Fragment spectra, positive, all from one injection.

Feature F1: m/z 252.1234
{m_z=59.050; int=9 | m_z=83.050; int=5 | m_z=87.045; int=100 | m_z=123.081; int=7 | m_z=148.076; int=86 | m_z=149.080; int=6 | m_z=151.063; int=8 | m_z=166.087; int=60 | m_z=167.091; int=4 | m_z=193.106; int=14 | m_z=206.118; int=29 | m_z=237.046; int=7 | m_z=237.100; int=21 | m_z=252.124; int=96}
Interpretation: Ion C13H18NO4+, likely [M+H]+ of C13H17NO4; structure open. (p = 0.96). It comes off at 18.9 min.
Peaks:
  m/z 252.124 C13H18NO4+ precursor
  m/z 237.100 C12H15NO4+•
  m/z 206.118 C12H16NO2+ loss of CH2O2
  m/z 166.087 C9H12NO2+ loss of C4H6O2
  m/z 148.076 C9H10NO+
  m/z 123.081 C8H11O+
  m/z 87.045 C4H7O2+
  m/z 83.050 C5H7O+
  m/z 59.050 C3H7O+

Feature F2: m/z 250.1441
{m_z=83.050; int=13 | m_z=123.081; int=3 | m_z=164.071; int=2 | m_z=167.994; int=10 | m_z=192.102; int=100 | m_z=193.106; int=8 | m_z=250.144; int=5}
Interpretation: Ion formula C14H20NO3+; adduct and structure open. (p = 1.00). It comes off at 18.9 min.
Peaks:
  m/z 250.144 C14H20NO3+ precursor
  m/z 192.102 C11H14NO2+ loss of C3H6O
  m/z 83.050 C5H7O+

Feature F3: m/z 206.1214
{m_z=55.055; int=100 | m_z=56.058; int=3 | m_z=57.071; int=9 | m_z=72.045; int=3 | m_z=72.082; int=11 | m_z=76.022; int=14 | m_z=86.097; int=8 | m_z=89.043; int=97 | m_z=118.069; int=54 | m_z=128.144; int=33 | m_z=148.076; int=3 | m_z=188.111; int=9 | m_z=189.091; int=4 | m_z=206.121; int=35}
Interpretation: Tentative composition C9H20NO2S+. (p = 0.89). It comes off at 18.9 min.
Peaks:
  m/z 206.121 C9H20NO2S+ precursor
  m/z 188.111 C9H18NOS+ loss of H2O
  m/z 128.144 C8H18N+ loss of CH2O2S
  m/z 118.069 C5H12NS+ loss of C4H8O2
  m/z 89.043 C4H9S+
  m/z 86.097 C5H12N+
  m/z 76.022 C2H6NS+
  m/z 72.082 C4H10N+
  m/z 57.071 C4H9+
  m/z 55.055 C4H7+

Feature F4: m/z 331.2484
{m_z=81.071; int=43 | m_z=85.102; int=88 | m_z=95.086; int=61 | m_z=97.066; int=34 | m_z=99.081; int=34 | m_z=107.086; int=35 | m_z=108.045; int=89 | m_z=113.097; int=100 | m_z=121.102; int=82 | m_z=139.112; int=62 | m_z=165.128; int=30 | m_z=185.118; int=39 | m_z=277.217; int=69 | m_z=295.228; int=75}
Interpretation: Ion C18H35O5+, likely [M+H]+ of C18H34O5; structure open. Likely class: Fatty Acyls. (p = 0.95). It comes off at 18.8 min.
Peaks:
  m/z 295.228 C18H31O3+ loss of 2 H2O
  m/z 277.217 C18H29O2+ loss of 3 H2O
  m/z 185.118 C10H17O3+
  m/z 165.128 C11H17O+
  m/z 139.112 C9H15O+
  m/z 121.102 C9H13+
  m/z 113.097 C7H13O+
  m/z 107.086 C8H11+
  m/z 99.081 C6H11O+
  m/z 97.066 C6H9O+
  m/z 95.086 C7H11+
  m/z 85.102 C6H13+
  m/z 81.071 C6H9+

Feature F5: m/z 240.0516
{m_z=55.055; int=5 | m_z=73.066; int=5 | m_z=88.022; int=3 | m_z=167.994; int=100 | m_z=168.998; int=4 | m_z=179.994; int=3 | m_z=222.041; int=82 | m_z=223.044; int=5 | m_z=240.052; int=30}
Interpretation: Ion C11H14NOS2+, likely [M+H]+ of C11H13NOS2; structure open. (p = 0.99). It comes off at 18.9 min.
Possible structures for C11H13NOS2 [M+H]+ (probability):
  23% 3-(1,3-benzothiazol-2-ylsulfanyl)butan-2-ol, CC(O)C(C)Sc1nc2ccccc2s1
  16% 1-(1,3-benzothiazol-2-ylsulfanyl)butan-2-ol, CCC(O)CSc1nc2ccccc2s1
  5% 4-(1,3-benzothiazol-2-ylsulfanyl)butan-2-ol, CC(O)CCSc1nc2ccccc2s1
  56% none of these
Peaks:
  m/z 240.052 C11H14NOS2+ precursor
  m/z 222.041 C11H12NS2+ loss of H2O
  m/z 167.994 C7H6NS2+ loss of C4H8O
  m/z 73.066 C4H9O+
  m/z 55.055 C4H7+

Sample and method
Method: hydroxyl derivatization
Run type: blank
Title: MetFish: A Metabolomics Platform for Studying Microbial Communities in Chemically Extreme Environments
